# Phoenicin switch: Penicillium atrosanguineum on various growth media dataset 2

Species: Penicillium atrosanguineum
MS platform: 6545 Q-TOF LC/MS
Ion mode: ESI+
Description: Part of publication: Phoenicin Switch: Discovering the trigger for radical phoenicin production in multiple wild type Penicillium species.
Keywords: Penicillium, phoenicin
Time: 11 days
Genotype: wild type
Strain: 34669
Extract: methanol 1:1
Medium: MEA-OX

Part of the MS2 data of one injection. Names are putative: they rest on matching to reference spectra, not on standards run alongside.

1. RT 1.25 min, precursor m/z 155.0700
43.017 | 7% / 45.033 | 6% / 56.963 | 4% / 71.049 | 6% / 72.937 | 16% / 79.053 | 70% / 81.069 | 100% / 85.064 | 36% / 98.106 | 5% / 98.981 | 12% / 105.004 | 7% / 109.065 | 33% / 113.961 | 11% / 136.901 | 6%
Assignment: Composition C8H11O3+; not identified further. (p = 1.00).
Assigned peaks: 43.017 C2H3O+; 45.033 C2H5O+; 71.049 C4H7O+ loss of C4H4O2; 79.053 C6H7+ loss of C2H4O3; 81.069 C6H9+ loss of C2H2O3; 85.064 C5H9O+ loss of C3H2O2; 109.065 C7H9O+ loss of CH2O2

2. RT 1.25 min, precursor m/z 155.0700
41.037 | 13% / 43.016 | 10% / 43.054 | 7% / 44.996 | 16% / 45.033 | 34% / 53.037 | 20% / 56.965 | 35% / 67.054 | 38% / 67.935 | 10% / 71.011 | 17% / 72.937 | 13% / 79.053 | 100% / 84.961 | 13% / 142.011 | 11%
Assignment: C8H11O3+; most likely C8H10O3 as [M+H]+. No structure assigned. (p = 0.92).
Assigned peaks: 41.037 C3H5+; 43.054 C3H7+; 44.996 CHO2+; 45.033 C2H5O+; 53.037 C4H5+; 67.054 C5H7+ loss of C3H4O3; 71.011 C3H3O2+ loss of C5H8O; 79.053 C6H7+ loss of C2H4O3

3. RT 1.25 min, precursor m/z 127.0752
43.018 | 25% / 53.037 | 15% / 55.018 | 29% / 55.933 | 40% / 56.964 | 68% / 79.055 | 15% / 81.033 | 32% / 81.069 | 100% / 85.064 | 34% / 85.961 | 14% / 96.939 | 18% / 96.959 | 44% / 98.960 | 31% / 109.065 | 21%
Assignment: Composition C7H11O2+; not identified further. (p = 0.98).
Assigned peaks: 43.018 C2H3O+ loss of C5H8O; 53.037 C4H5+ loss of C3H6O2; 55.018 C3H3O+ loss of C4H8O; 79.055 C6H7+ loss of CH4O2; 81.033 C5H5O+ loss of C2H6O; 81.069 C6H9+ loss of CH2O2; 85.064 C5H9O+ loss of C2H2O; 109.065 C7H9O+ loss of H2O

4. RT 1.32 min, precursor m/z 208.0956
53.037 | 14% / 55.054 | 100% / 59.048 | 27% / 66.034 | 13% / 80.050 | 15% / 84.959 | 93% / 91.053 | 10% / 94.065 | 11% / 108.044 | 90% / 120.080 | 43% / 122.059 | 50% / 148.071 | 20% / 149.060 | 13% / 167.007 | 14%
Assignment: Composition C11H14NO3+; not identified further. (p = 1.00).
Ranked candidates for C11H15NO4 [M+H-H2O]+: 5-[2-formyl-5-(hydroxymethyl)pyrrol-1-yl]pentanoic acid, O=Cc1ccc(CO)n1CCCCC(=O)O (in silico) (10%); none of these (90%)
Assigned peaks: 53.037 C4H5+; 55.054 C4H7+; 59.048 C3H7O+; 66.034 C4H4N+; 80.050 C5H6N+; 91.053 C7H7+; 94.065 C6H8N+; 108.044 C6H6NO+; 120.080 C8H10N+ loss of C3H4O3; 122.059 C7H8NO+ loss of C4H6O2; 149.060 C9H9O2+ loss of C2H5NO

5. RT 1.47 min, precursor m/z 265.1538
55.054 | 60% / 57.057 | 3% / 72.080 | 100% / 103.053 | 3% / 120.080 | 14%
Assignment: [M+H]+, C14H20N2O3, CC(C)C(N)C(=O)NC(Cc1ccccc1)C(=O)O, Valylphenylalanine [level 2].
Assigned peaks: 55.054 C4H7+; 72.080 C4H10N+ valine immonium; 103.053 C8H7+; 120.080 C8H10N+ phenylalanine immonium

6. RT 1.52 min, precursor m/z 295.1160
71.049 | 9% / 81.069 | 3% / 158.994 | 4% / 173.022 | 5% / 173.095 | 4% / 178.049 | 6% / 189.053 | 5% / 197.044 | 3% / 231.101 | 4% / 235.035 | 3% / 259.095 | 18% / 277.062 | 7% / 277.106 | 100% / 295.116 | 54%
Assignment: C15H19O6+; most likely C15H18O6 as [M+H]+. No structure assigned. (p = 0.92).
Assigned peaks: 71.049 C4H7O+; 173.095 C12H13O+; 189.053 C11H9O3+; 259.095 C15H15O4+ loss of 2 H2O; 277.106 C15H17O5+ loss of H2O; 295.116 C15H19O6+ (precursor)

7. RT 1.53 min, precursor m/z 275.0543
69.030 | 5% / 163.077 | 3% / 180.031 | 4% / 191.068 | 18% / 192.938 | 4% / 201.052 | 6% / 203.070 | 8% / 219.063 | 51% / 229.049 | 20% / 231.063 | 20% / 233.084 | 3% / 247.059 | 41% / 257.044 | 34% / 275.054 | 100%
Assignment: C14H11O6+; most likely C14H10O6 as [M+H]+. No structure assigned. (p = 0.70).
Ranked candidates for C14H10O6 [M+H]+: 3,4,8,9-tetrahydroxy-1-methylbenzo[c]chromen-6-one, Cc1cc(O)c(O)c2oc(=O)c3cc(O)c(O)cc3c12 (6%); 3,4,9,10-tetrahydroxy-8-methylbenzo[c]chromen-6-one, Cc1cc2c(=O)oc3c(O)c(O)ccc3c2c(O)c1O (4%); 1,2,3-trihydroxy-6-methoxyxanthen-9-one, COc1ccc2c(=O)c3c(O)c(O)c(O)cc3oc2c1 (4%); none of these (86%)
Assigned peaks: 191.068 C11H11O3+ loss of C3O3; 201.052 C12H9O3+ loss of C2H2O3; 203.070 C12H11O3+ loss of C2O3; 219.063 C12H11O4+ loss of C2O2; 229.049 C13H9O4+ loss of CH2O2; 231.063 C13H11O4+ loss of CO2; 247.059 C13H11O5+ loss of CO; 257.044 C14H9O5+ loss of H2O; 275.054 C14H11O6+ (precursor)

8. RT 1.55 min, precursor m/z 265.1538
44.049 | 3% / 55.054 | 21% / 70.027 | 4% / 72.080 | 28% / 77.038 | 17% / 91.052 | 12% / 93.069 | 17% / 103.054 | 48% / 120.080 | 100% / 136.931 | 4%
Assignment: C14H20N2O3, [M+H]+: Valylphenylalanine or an isomer (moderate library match). CC(C)C(N)C(=O)NC(Cc1ccccc1)C(=O)O.
Assigned peaks: 55.054 C4H7+; 72.080 C4H10N+; 77.038 C6H5+; 91.052 C7H7+; 93.069 C7H9+; 103.054 C8H7+; 120.080 C8H10N+

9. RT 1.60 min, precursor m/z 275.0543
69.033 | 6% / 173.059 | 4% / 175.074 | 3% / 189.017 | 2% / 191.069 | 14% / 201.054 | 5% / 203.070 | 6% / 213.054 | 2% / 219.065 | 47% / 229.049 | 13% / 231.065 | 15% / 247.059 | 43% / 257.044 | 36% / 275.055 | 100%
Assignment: C14H11O6+; most likely C14H10O6 as [M+H]+. No structure assigned. (p = 0.71).
Ranked candidates for C14H10O6 [M+H]+: 3,4,8,9-tetrahydroxy-1-methylbenzo[c]chromen-6-one, Cc1cc(O)c(O)c2oc(=O)c3cc(O)c(O)cc3c12 (6%); 3,4,9,10-tetrahydroxy-8-methylbenzo[c]chromen-6-one, Cc1cc2c(=O)oc3c(O)c(O)ccc3c2c(O)c1O (4%); 1,2,3-trihydroxy-6-methoxyxanthen-9-one, COc1ccc2c(=O)c3c(O)c(O)c(O)cc3oc2c1 (4%); none of these (86%)
Assigned peaks: 69.033 C4H5O+; 173.059 C11H9O2+; 175.074 C11H11O2+ loss of C3O4; 191.069 C11H11O3+ loss of C3O3; 201.054 C12H9O3+ loss of C2H2O3; 203.070 C12H11O3+ loss of C2O3; 213.054 C13H9O3+ loss of CH2O3; 219.065 C12H11O4+ loss of C2O2; 229.049 C13H9O4+ loss of CH2O2; 231.065 C13H11O4+ loss of CO2; 247.059 C13H11O5+ loss of CO; 257.044 C14H9O5+ loss of H2O; 275.055 C14H11O6+ (precursor)

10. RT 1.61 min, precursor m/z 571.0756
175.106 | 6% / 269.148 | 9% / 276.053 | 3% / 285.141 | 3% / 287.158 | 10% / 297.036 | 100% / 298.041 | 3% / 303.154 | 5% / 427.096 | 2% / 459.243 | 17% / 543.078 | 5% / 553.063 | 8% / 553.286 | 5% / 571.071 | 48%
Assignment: Unassigned.

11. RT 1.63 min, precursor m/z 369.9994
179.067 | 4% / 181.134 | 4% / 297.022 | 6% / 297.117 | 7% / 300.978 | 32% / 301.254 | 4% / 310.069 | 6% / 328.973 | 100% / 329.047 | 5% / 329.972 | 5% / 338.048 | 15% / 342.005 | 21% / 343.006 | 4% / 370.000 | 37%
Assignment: Unassigned.

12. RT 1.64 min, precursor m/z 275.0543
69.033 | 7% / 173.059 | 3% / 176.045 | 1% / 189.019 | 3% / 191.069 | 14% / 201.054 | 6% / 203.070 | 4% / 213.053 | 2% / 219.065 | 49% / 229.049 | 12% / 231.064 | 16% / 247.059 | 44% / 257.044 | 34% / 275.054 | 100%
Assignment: C14H11O6+; most likely C14H10O6 as [M+H]+. No structure assigned. (p = 0.71).
Ranked candidates for C14H10O6 [M+H]+: 3,4,8,9-tetrahydroxy-1-methylbenzo[c]chromen-6-one, Cc1cc(O)c(O)c2oc(=O)c3cc(O)c(O)cc3c12 (6%); 3,4,9,10-tetrahydroxy-8-methylbenzo[c]chromen-6-one, Cc1cc2c(=O)oc3c(O)c(O)ccc3c2c(O)c1O (4%); 1,2,3-trihydroxy-6-methoxyxanthen-9-one, COc1ccc2c(=O)c3c(O)c(O)c(O)cc3oc2c1 (4%); none of these (86%)
Assigned peaks: 69.033 C4H5O+; 173.059 C11H9O2+; 191.069 C11H11O3+ loss of C3O3; 201.054 C12H9O3+ loss of C2H2O3; 203.070 C12H11O3+ loss of C2O3; 219.065 C12H11O4+ loss of C2O2; 229.049 C13H9O4+ loss of CH2O2; 231.064 C13H11O4+ loss of CO2; 247.059 C13H11O5+ loss of CO; 257.044 C14H9O5+ loss of H2O; 275.054 C14H11O6+ (precursor)

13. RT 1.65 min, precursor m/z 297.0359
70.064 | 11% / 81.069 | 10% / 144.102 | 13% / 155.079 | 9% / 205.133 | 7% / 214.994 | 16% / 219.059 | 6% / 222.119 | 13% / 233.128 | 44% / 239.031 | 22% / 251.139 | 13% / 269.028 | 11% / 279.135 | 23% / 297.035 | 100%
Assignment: No annotation.

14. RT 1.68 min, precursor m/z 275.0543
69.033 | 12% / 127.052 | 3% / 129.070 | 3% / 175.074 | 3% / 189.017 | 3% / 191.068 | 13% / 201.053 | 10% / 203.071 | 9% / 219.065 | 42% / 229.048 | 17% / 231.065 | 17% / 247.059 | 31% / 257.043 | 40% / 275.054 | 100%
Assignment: C14H11O6+; most likely C14H10O6 as [M+H]+. No structure assigned. (p = 0.71).
Ranked candidates for C14H10O6 [M+H]+: 3,4,8,9-tetrahydroxy-1-methylbenzo[c]chromen-6-one, Cc1cc(O)c(O)c2oc(=O)c3cc(O)c(O)cc3c12 (6%); 3,4,9,10-tetrahydroxy-8-methylbenzo[c]chromen-6-one, Cc1cc2c(=O)oc3c(O)c(O)ccc3c2c(O)c1O (4%); 1,2,3-trihydroxy-6-methoxyxanthen-9-one, COc1ccc2c(=O)c3c(O)c(O)c(O)cc3oc2c1 (4%); none of these (86%)
Assigned peaks: 69.033 C4H5O+; 127.052 C10H7+; 129.070 C10H9+; 175.074 C11H11O2+ loss of C3O4; 191.068 C11H11O3+ loss of C3O3; 201.053 C12H9O3+ loss of C2H2O3; 203.071 C12H11O3+ loss of C2O3; 219.065 C12H11O4+ loss of C2O2; 229.048 C13H9O4+ loss of CH2O2; 231.065 C13H11O4+ loss of CO2; 247.059 C13H11O5+ loss of CO; 257.043 C14H9O5+ loss of H2O; 275.054 C14H11O6+ (precursor)

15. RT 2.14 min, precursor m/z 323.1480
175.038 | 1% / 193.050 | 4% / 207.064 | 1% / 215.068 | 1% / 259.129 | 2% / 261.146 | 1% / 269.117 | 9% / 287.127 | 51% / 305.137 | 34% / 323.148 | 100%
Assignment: Tentative composition C17H23O6+. (p = 0.74).
Assigned peaks: 193.050 C10H9O4+; 269.117 C17H17O3+ loss of 3 H2O; 287.127 C17H19O4+ loss of 2 H2O; 305.137 C17H21O5+ loss of H2O; 323.148 C17H23O6+ (precursor)

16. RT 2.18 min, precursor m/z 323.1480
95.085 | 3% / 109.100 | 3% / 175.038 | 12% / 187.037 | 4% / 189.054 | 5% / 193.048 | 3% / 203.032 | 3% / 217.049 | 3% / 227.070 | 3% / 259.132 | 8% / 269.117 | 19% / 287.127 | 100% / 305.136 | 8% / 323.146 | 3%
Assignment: C17H23O6+; most likely C17H22O6 as [M+H]+. No structure assigned. (p = 0.93).
Assigned peaks: 175.038 C10H7O3+; 189.054 C11H9O3+; 259.132 C16H19O3+ loss of CH2O2 + H2O; 269.117 C17H17O3+ loss of 3 H2O; 287.127 C17H19O4+ loss of 2 H2O; 305.136 C17H21O5+ loss of H2O; 323.146 C17H23O6+ (precursor)

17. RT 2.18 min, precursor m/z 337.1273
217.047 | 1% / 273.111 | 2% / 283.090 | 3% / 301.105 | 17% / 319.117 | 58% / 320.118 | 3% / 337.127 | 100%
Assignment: C17H21O7+; most likely C17H20O7 as [M+H]+. No structure assigned. (p = 0.96).
Assigned peaks: 301.105 C17H17O5+ loss of 2 H2O; 319.117 C17H19O6+ loss of H2O; 337.127 C17H21O7+ (precursor)

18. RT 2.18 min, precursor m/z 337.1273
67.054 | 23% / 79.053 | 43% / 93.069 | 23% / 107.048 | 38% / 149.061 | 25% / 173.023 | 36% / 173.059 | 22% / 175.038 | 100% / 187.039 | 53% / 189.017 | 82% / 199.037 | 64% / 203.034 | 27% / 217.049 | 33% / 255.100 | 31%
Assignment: C17H21O7+; most likely C17H20O7 as [M+H]+. No structure assigned. (p = 0.90).
Assigned peaks: 67.054 C5H7+; 79.053 C6H7+; 93.069 C7H9+; 107.048 C7H7O+; 149.061 C9H9O2+; 173.059 C11H9O2+; 175.038 C10H7O3+; 187.039 C11H7O3+; 203.034 C11H7O4+; 217.049 C12H9O4+; 255.100 C16H15O3+ loss of CH6O4

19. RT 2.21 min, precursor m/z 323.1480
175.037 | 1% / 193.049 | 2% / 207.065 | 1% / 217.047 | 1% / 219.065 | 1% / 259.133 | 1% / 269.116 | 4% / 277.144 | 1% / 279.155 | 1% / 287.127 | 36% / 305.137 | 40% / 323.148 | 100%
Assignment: C17H23O6+; most likely C17H22O6 as [M+H]+. No structure assigned. (p = 0.87).
Assigned peaks: 193.049 C10H9O4+; 269.116 C17H17O3+ loss of 3 H2O; 287.127 C17H19O4+ loss of 2 H2O; 305.137 C17H21O5+ loss of H2O; 323.148 C17H23O6+ (precursor)

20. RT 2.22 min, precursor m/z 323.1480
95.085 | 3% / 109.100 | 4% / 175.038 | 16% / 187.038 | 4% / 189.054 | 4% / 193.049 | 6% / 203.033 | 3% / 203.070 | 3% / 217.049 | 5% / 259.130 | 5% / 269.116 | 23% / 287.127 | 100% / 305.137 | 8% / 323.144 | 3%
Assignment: C17H23O6+; most likely C17H22O6 as [M+H]+. No structure assigned. (p = 0.92).
Assigned peaks: 109.100 C8H13+; 175.038 C10H7O3+; 189.054 C11H9O3+; 193.049 C10H9O4+; 259.130 C16H19O3+ loss of CH2O2 + H2O; 269.116 C17H17O3+ loss of 3 H2O; 287.127 C17H19O4+ loss of 2 H2O; 305.137 C17H21O5+ loss of H2O

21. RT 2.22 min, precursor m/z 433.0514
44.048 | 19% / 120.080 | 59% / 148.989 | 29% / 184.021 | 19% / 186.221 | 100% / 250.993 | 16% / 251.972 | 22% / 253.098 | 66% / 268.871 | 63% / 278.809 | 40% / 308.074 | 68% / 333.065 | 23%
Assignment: No annotation.

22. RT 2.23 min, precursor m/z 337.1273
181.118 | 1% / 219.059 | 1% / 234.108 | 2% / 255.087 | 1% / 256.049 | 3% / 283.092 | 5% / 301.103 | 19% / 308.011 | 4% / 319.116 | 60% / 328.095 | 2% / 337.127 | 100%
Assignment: C17H21O7+; most likely C17H20O7 as [M+H]+. No structure assigned. (p = 0.95).
Assigned peaks: 301.103 C17H17O5+ loss of 2 H2O; 319.116 C17H19O6+ loss of H2O; 337.127 C17H21O7+ (precursor)

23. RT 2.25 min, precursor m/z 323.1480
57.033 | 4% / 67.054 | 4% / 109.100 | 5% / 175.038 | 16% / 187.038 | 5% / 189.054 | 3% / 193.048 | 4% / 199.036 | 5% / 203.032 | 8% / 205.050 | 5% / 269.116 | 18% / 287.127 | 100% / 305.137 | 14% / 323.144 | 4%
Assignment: C17H23O6+; most likely C17H22O6 as [M+H]+. No structure assigned. (p = 0.91).
Assigned peaks: 109.100 C8H13+; 175.038 C10H7O3+; 205.050 C11H9O4+; 269.116 C17H17O3+ loss of 3 H2O; 287.127 C17H19O4+ loss of 2 H2O; 305.137 C17H21O5+ loss of H2O

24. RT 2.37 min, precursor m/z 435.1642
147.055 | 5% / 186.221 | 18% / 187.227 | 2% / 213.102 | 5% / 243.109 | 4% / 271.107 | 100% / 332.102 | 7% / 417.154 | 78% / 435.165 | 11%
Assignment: Tryptoquivaline Q, C23H22N4O5, [M+H]+, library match (level 2). SMILES CC1(C)NC2N(C1=O)c1ccccc1C2(O)CC(C(=O)O)n1cnc2ccccc2c1=O. Class: Organoheterocyclic compounds > Diazanaphthalenes.
Assigned peaks: 147.055 C8H7N2O+; 213.102 C13H13N2O+; 271.107 C15H15N2O3+; 332.102 C19H14N3O3+; 417.154 C23H21N4O4+ loss of H2O; 435.165 C23H23N4O5+ (precursor)

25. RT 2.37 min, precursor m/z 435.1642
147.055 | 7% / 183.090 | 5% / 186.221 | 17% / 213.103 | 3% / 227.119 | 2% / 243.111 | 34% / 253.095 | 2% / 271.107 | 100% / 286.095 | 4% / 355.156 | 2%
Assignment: Level 3: C23H22N4O5 | [M+H]+ | Tryptoquivaline Q or isomer | CC1(C)NC2N(C1=O)c1ccccc1C2(O)CC(C(=O)O)n1cnc2ccccc2c1=O.
Assigned peaks: 147.055 C8H7N2O+; 213.103 C13H13N2O+; 227.119 C14H15N2O+; 243.111 C14H15N2O2+; 271.107 C15H15N2O3+; 286.095 C18H12N3O+

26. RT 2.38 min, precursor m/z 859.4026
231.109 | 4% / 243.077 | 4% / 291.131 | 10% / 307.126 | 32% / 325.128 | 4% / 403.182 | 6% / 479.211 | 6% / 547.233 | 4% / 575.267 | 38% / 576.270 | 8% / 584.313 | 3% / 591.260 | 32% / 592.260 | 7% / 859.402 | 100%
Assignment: Unassigned.

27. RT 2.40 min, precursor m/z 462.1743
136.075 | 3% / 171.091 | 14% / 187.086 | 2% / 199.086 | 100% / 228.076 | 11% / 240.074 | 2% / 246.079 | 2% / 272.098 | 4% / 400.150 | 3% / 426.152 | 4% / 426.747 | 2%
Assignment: Level 3: related to the [M+H]+ ion of BRD-K35234321-001-01-9, CC1C(=O)N2c3ccccc3C3(O)CC4C(=O)NC(C)(c5nc6ccccc6c(=O)n54)N1C23, with +H2O (+18.0106 Da). Ion formula C24H24N5O5+. Most simply water added: a hydrated form, or a less dehydrated ion of the same compound, position undetermined. The scaffold is a hypothesis.
Assigned peaks: 136.075 C8H10NO+; 171.091 C11H11N2+; 187.086 C11H11N2O+; 199.086 C12H11N2O+; 228.076 C12H10N3O2+; 246.079 C14H8N5+; 426.152 C24H20N5O3+ loss of 2 H2O

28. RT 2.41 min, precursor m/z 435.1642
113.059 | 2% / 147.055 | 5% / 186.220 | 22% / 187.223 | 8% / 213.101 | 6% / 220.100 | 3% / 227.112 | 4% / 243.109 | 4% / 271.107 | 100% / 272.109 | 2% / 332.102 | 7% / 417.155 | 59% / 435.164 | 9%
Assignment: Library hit: Tryptoquivaline Q; C23H22N4O5; [M+H]+; CC1(C)NC2N(C1=O)c1ccccc1C2(O)CC(C(=O)O)n1cnc2ccccc2c1=O. (Organoheterocyclic compounds / Diazanaphthalenes).
Assigned peaks: 147.055 C8H7N2O+; 213.101 C13H13N2O+; 227.112 C9H15N4O3+; 243.109 C9H15N4O4+; 271.107 C15H15N2O3+; 332.102 C19H14N3O3+; 417.155 C23H21N4O4+ loss of H2O; 435.164 C23H23N4O5+ (precursor)

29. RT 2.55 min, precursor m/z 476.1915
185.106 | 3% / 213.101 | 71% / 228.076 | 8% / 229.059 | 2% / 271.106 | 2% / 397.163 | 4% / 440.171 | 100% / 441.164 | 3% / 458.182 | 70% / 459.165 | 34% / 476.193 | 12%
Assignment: C25H26N5O5+; most likely C25H25N5O5 as [M+H]+. No structure assigned. Likely class: Diazanaphthalenes. (p = 0.95).
Ranked candidates for C25H25N5O5 [M+H]+: CC1(C)NC2N(C1=O)c1ccccc1C2(O)CC1C(=O)NC(C)(O)c2nc3ccccc3c(=O)n21 (in silico) (19%); none of these (81%)
Assigned peaks: 213.101 C13H13N2O+; 228.076 C12H10N3O2+; 397.163 C24H21N4O2+ loss of CH5NO3; 440.171 C25H22N5O3+ loss of 2 H2O; 458.182 C25H24N5O4+ loss of H2O; 459.165 C25H23N4O5+ loss of NH3; 476.193 C25H26N5O5+ (precursor)

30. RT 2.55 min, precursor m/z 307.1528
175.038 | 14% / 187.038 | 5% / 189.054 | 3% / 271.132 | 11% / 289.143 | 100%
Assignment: C17H23O5+; most likely C17H22O5 as [M+H]+. No structure assigned. (p = 0.96).
Assigned peaks: 175.038 C10H7O3+; 271.132 C17H19O3+ loss of 2 H2O; 289.143 C17H21O4+ loss of H2O

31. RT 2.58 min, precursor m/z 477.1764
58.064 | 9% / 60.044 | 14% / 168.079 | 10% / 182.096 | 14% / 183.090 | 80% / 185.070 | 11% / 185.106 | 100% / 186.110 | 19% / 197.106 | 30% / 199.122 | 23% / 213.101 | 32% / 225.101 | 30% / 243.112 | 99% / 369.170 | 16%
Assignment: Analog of Tryptoquivaline Q (CC1(C)NC2N(C1=O)c1ccccc1C2(O)CC(C(=O)O)n1cnc2ccccc2c1=O); mass difference +42.0106, +C2H2O. That gives C25H24N4O6 ([M+H]+). The link is tentative.
Assigned peaks: 168.079 C12H10N+; 182.096 C13H12N+; 183.090 C12H11N2+; 185.070 C11H9N2O+; 185.106 C12H13N2+; 197.106 C13H13N2+; 199.122 C13H15N2+; 213.101 C13H13N2O+; 225.101 C14H13N2O+; 243.112 C14H15N2O2+

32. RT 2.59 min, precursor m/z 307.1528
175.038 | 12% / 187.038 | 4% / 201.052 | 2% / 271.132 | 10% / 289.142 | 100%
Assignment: C17H23O5+; most likely C17H22O5 as [M+H]+. No structure assigned. (p = 0.96).
Assigned peaks: 175.038 C10H7O3+; 271.132 C17H19O3+ loss of 2 H2O; 289.142 C17H21O4+ loss of H2O

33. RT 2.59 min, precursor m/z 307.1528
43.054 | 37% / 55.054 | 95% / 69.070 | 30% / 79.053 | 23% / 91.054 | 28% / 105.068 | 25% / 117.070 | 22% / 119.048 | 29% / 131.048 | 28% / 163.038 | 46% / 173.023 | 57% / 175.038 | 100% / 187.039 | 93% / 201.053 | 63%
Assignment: C17H23O5+; most likely C17H22O5 as [M+H]+. No structure assigned. (p = 0.92).
Ranked candidates for C17H22O5 [M+H]+: CCCCCCCC1CC2=CC(=O)C(C(=O)O)=C(O)C2=CO1 (15%); none of these (85%)
Assigned peaks: 43.054 C3H7+; 55.054 C4H7+; 69.070 C5H9+; 79.053 C6H7+; 91.054 C7H7+; 105.068 C8H9+; 117.070 C9H9+; 119.048 C8H7O+; 131.048 C9H7O+; 163.038 C9H7O3+; 175.038 C10H7O3+
